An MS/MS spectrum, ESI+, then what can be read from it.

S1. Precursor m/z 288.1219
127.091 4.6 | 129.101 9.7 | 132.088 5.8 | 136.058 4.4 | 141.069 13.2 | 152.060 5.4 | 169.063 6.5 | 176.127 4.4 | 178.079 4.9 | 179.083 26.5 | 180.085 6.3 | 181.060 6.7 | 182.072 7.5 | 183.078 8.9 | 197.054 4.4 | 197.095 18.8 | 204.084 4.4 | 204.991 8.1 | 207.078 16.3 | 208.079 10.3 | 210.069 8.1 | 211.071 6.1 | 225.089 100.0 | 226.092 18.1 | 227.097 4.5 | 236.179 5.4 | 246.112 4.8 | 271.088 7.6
Ion formula C16H18NO4+; adduct and structure open. Estimated probability 0.95. Eluted at 198 s.
Peak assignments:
141.069 = C11H9+
169.063 = C12H9O+
197.095 = C14H13O+ loss of C2H5NO3
225.089 = C15H13O2+ loss of CH5NO2
246.112 = C14H16NO3+ loss of C2H2O

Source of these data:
Source: Homo sapiens
Acquired on: maXis
Run details: material: cystic fibrosis sputum; treatment: culture in medium at set pH; dose: pH 7.5; clinical group: cystic fibrosis
Data set: WinCF pH Experiment Dec 2015
MassIVE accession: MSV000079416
